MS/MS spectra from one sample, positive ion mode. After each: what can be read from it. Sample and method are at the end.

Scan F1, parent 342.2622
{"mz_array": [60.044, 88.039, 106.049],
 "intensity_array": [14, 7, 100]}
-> The ion is C19H36NO4+. Likely class: Carboxylic acids and derivatives. Estimated probability 1.00. Observed at 290 s.
Annotated peaks: 106.049 C3H8NO3+; 88.039 C3H6NO2+; 60.044 C2H6NO+

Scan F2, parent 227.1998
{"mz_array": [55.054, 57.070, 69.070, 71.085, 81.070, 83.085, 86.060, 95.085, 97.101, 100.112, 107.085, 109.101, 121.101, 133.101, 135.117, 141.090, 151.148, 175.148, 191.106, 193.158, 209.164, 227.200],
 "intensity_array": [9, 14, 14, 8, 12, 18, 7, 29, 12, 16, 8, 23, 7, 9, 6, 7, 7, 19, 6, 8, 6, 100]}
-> The ion is C14H27O2+. Possibly formed in the source. Estimated probability 1.00. Observed at 296 s.
Annotated peaks: 227.200 C14H27O2+ precursor; 193.158 C13H21O+ (CH6O lost); 175.148 C13H19+ (CH8O2 lost); 151.148 C11H19+ (C3H8O2 lost); 141.090 C8H13O2+ (C6H14 lost); 121.101 C9H13+ (C5H14O2 lost); 109.101 C8H13+ (C6H14O2 lost); 107.085 C8H11+ (C6H16O2 lost); 97.101 C7H13+ (C7H14O2 lost); 95.085 C7H11+ (C7H16O2 lost); 83.085 C6H11+ (C8H16O2 lost); 81.070 C6H9+ (C8H18O2 lost); 71.085 C5H11+ (C9H16O2 lost); 69.070 C5H9+ (C9H18O2 lost); 57.070 C4H9+ (C10H18O2 lost); 55.054 C4H7+ (C10H20O2 lost)

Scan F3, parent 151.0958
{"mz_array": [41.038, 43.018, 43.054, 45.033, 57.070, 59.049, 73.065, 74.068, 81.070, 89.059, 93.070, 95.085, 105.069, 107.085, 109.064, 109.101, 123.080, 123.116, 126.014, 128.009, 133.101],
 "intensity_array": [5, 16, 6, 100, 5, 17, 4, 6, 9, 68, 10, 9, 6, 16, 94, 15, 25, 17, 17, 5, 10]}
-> Likely formula C6H14O4 ([M+H]+, ion C6H15O4+). Estimated probability 0.99. Observed at 297 s.
Structure candidates for C6H14O4 [M+H]+, most likely first: Triethylene glycol, OCCOCCOCCO (0.15); none of these (0.85)
Annotated peaks: 89.059 C4H9O2+ (C2H6O2 lost); 73.065 C4H9O+ (C2H6O3 lost); 59.049 C3H7O+ (C3H8O3 lost); 57.070 C4H9+ (C2H6O4 lost); 45.033 C2H5O+ (C4H10O3 lost); 43.054 C3H7+ (C3H8O4 lost); 43.018 C2H3O+ (C4H12O3 lost); 41.038 C3H5+ (C3H10O4 lost)

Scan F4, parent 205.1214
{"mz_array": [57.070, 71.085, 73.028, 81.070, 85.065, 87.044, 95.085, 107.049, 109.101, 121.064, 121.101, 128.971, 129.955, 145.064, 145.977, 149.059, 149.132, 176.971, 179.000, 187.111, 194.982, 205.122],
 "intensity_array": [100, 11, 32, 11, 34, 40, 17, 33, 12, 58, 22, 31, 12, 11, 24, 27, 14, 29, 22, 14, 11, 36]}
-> Likely formula C13H16O2 ([M+H]+, ion C13H17O2+). Estimated probability 0.95. Observed at 324 s.
Annotated peaks: 205.122 C13H17O2+ precursor; 187.111 C13H15O+ (H2O lost); 149.132 C11H17+ (C2O2 lost); 149.059 C9H9O2+ (C4H8 lost); 145.064 C10H9O+ (C3H8O lost); 121.101 C9H13+ (C4H4O2 lost); 121.064 C8H9O+ (C5H8O lost); 109.101 C8H13+ (C5H4O2 lost); 107.049 C7H7O+ (C6H10O lost); 95.085 C7H11+ (C6H6O2 lost); 87.044 C4H7O2+ (C9H10 lost); 85.065 C5H9O+ (C8H8O lost); 81.070 C6H9+ (C7H8O2 lost); 73.028 C3H5O2+ (C10H12 lost); 71.085 C5H11+ (C8H6O2 lost); 57.070 C4H9+ (C9H8O2 lost)

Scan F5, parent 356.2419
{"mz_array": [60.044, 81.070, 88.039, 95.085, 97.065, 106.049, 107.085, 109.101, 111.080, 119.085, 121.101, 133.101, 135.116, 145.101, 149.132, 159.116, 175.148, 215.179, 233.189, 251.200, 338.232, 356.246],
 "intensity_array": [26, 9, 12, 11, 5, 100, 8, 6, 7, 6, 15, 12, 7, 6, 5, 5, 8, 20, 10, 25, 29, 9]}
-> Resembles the [M+H-H2O]+ spectrum of 3-hydroxyhexadecanoyl serine (CCCCCCCCCCCCCC(O)CC(=O)NC(CO)C(=O)O, m/z 342.2639); the precursor differs by +O -H2. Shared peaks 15, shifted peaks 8. Ion formula C19H34NO5+. Treat the relationship as a lead only. Observed at 336 s.
Annotated peaks: 338.232 C19H32NO4+ (H2O lost); 251.200 C16H27O2+ (C3H7NO3 lost); 233.189 C16H25O+ (C3H9NO4 lost); 149.132 C11H17+; 135.116 C10H15+; 121.101 C9H13+; 111.080 C7H11O+; 109.101 C8H13+; 107.085 C8H11+; 106.049 C3H8NO3+; 97.065 C6H9O+; 95.085 C7H11+; 88.039 C3H6NO2+; 81.070 C6H9+; 60.044 C2H6NO+

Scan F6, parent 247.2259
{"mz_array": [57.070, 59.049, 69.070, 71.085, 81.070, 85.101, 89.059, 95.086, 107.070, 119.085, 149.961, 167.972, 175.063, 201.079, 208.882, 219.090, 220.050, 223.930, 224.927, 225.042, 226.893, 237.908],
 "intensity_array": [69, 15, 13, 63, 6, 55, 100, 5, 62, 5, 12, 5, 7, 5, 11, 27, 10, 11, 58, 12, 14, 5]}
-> Likely formula C14H30O3 ([M+H]+, ion C14H31O3+). Estimated probability 0.98. Observed at 336 s.
Structure candidates for C14H30O3 [M+H]+, most likely first: 2-(2-decoxyethoxy)ethanol, CCCCCCCCCCOCCOCCO (0.13); none of these (0.87)
Annotated peaks: 107.070 C4H11O3+ (C10H20 lost); 95.086 C7H11+ (C7H20O3 lost); 85.101 C6H13+ (C8H18O3 lost); 81.070 C6H9+ (C8H22O3 lost); 71.085 C5H11+ (C9H20O3 lost); 69.070 C5H9+ (C9H22O3 lost); 59.049 C3H7O+ (C11H24O2 lost); 57.070 C4H9+ (C10H22O3 lost)

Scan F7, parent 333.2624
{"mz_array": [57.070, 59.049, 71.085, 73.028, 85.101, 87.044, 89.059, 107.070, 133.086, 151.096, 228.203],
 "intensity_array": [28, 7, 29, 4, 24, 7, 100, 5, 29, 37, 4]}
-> The ion is C18H37O5+. Likely class: Organooxygen compounds. Estimated probability 0.99. Observed at 337 s.
Structure candidates, most likely first: 2-[2-[2-[2-[(E)-dec-1-enoxy]ethoxy]ethoxy]ethoxy]ethanol, CCCCCCCCC=COCCOCCOCCOCCO as [M+H]+ (0.17); 3,6,9,12,15-Pentaoxatricosan-1-ol, CCCCCCCCOCCOCCOCCOCCOCCO as [M+H-H2O]+ (0.13); none of these (0.70)
Annotated peaks: 151.096 C6H15O4+ (C12H22O lost); 107.070 C4H11O3+; 87.044 C4H7O2+; 85.101 C6H13+; 73.028 C3H5O2+; 71.085 C5H11+; 59.049 C3H7O+; 57.070 C4H9+

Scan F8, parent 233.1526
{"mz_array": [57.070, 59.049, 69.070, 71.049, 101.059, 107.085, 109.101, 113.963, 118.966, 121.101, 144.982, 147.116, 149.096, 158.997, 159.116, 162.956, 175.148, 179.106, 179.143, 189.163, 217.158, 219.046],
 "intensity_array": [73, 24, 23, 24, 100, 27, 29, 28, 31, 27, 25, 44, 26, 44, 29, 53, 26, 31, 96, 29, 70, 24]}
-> The ion is C15H21O2+. Estimated probability 0.99. Observed at 341 s.
Annotated peaks: 189.163 C14H21+ (CO2 lost); 179.143 C12H19O+ (C3H2O lost); 179.106 C11H15O2+ (C4H6 lost); 175.148 C13H19+ (C2H2O2 lost); 159.116 C12H15+ (C3H6O2 lost); 149.096 C10H13O+ (C5H8O lost); 147.116 C11H15+ (C4H6O2 lost); 121.101 C9H13+ (C6H8O2 lost); 109.101 C8H13+ (C7H8O2 lost); 107.085 C8H11+ (C7H10O2 lost); 101.059 C5H9O2+ (C10H12 lost); 71.049 C4H7O+ (C11H14O lost); 69.070 C5H9+ (C10H12O2 lost); 59.049 C3H7O+ (C12H14O lost); 57.070 C4H9+ (C11H12O2 lost)

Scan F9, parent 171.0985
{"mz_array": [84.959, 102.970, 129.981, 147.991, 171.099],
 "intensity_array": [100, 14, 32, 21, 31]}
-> Unassigned. Observed at 351 s.

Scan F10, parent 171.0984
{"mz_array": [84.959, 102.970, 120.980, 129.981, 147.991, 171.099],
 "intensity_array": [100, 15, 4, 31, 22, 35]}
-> No confident match or formula. Observed at 352 s.

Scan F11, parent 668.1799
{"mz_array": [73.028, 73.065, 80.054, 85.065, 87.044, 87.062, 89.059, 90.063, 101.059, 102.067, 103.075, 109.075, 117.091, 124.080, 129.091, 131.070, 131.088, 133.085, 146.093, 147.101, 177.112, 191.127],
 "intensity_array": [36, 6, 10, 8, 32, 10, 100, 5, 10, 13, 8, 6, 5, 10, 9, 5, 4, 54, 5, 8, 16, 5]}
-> Precursor ion composition C29H34NO17+; no structure assigned. Observed at 352 s.
Annotated peaks: 191.127 C9H19O4+; 177.112 C8H17O4+; 147.101 C7H15O3+; 131.070 C6H11O3+; 129.091 C7H13O2+; 117.091 C6H13O2+; 103.075 C5H11O2+; 101.059 C5H9O2+; 89.059 C4H9O2+; 87.044 C4H7O2+; 85.065 C5H9O+; 73.065 C4H9O+; 73.028 C3H5O2+

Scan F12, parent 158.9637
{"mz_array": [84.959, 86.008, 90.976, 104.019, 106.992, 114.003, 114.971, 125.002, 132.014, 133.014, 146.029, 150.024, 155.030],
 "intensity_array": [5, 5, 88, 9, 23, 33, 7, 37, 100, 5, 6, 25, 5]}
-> No confident match or formula. Observed at 363 s.

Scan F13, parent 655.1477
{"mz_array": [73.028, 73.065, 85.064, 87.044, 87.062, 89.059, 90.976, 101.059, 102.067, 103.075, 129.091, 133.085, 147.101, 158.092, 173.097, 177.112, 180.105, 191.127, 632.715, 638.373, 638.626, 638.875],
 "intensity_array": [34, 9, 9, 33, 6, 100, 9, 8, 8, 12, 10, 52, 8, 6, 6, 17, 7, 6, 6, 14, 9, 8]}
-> Best formula C28H30O18 as [M+H]+; not identified further. Observed at 367 s.
Annotated peaks: 191.127 C9H19O4+; 177.112 C8H17O4+; 147.101 C7H15O3+; 129.091 C7H13O2+; 103.075 C5H11O2+; 101.059 C5H9O2+; 89.059 C4H9O2+; 87.044 C4H7O2+; 85.064 C5H9O+; 73.065 C4H9O+; 73.028 C3H5O2+

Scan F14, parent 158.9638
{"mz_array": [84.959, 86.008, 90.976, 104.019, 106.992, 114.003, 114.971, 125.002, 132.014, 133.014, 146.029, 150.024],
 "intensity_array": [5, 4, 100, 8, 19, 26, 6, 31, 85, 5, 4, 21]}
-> No confident match or formula. Observed at 368 s.

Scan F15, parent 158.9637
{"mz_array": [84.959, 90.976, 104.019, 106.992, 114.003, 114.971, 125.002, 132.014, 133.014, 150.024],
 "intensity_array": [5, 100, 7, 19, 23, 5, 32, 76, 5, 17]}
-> No annotation. Observed at 369 s.

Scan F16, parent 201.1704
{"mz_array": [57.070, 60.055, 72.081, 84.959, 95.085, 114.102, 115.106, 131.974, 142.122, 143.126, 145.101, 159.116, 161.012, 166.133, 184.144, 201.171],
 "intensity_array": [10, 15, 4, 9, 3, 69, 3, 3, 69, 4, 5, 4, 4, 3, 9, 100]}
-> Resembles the [M+NH4]+ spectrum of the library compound (CC(O)CNCCc1c[nH]cn1, m/z 187.1553); the precursor differs by +CH2. 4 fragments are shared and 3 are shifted. Likely C9H17N3O, observed as [M+NH4]+. The scaffold is a hypothesis. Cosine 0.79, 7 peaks. Observed at 373 s.
Annotated peaks: 201.171 C9H21N4O+ precursor; 184.144 C9H18N3O+ (NH3 lost); 166.133 C9H16N3+ (H2O + NH3 lost); 142.122 C8H16NO+ (CH5N3 lost); 114.102 C5H12N3+ (C4H9NO lost); 72.081 C4H10N+ (C5H11N3O lost)

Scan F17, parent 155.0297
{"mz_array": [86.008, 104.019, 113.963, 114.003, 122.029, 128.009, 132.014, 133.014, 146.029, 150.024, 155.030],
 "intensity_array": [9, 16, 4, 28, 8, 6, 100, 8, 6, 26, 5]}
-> Not annotated. Observed at 373 s.

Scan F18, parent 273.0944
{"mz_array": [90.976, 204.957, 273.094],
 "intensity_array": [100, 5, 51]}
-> No confident match or formula. Observed at 377 s.

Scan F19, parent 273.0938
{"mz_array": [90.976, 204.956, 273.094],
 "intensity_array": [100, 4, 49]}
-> Unknown. Observed at 378 s.

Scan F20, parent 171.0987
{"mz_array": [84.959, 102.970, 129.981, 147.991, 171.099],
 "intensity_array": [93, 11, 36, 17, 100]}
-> Not annotated. Observed at 415 s.

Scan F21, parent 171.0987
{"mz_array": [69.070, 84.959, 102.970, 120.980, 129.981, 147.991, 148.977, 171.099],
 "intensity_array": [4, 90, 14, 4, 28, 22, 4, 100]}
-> Unknown. Observed at 416 s.

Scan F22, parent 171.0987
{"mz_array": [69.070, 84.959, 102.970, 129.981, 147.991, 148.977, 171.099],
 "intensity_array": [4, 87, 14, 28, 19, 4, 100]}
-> Unassigned. Observed at 418 s.

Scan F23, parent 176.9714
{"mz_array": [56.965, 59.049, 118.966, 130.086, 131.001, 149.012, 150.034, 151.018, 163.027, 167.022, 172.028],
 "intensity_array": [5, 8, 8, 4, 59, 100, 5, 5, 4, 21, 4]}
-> Not annotated. Observed at 427 s.

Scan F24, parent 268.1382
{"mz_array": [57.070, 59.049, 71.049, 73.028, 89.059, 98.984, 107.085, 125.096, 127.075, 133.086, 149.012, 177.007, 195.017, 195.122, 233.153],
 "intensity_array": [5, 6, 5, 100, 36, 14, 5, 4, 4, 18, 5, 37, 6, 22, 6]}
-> Likely formula C10H18O7 ([M+NH4]+, ion C10H22NO7+). Estimated probability 0.91. Observed at 435 s.
Annotated peaks: 195.122 C8H19O5+ (C2H3NO2 lost); 127.075 C7H11O2+ (C3H11NO5 lost); 125.096 C8H13O+ (C2H9NO6 lost); 107.085 C8H11+ (C2H11NO7 lost); 89.059 C4H9O2+ (C6H13NO5 lost); 73.028 C3H5O2+ (C7H17NO5 lost); 71.049 C4H7O+ (C6H15NO6 lost); 59.049 C3H7O+; 57.070 C4H9+

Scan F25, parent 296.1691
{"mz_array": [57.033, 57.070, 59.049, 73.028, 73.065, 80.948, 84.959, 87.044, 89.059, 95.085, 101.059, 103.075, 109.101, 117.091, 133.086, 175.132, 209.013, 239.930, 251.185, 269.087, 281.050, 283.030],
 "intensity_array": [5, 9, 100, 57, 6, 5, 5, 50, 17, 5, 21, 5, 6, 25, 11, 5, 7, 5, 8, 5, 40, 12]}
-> Likely formula C12H22O7 ([M+NH4]+, ion C12H26NO7+). Estimated probability 0.93. Observed at 438 s.
Annotated peaks: 175.132 C9H19O3+ (C3H7NO4 lost); 117.091 C6H13O2+ (C6H13NO5 lost); 109.101 C8H13+ (C4H13NO7 lost); 103.075 C5H11O2+ (C7H15NO5 lost); 101.059 C5H9O2+ (C7H17NO5 lost); 95.085 C7H11+; 89.059 C4H9O2+; 87.044 C4H7O2+; 73.065 C4H9O+; 73.028 C3H5O2+; 59.049 C3H7O+; 57.070 C4H9+; 57.033 C3H5O+

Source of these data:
Organism or sample type: Archangium primigenium
Acquired on: Orbitrap Fusion
Method: Orbitrap Fusion
Study: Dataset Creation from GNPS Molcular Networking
Tags: Archangium
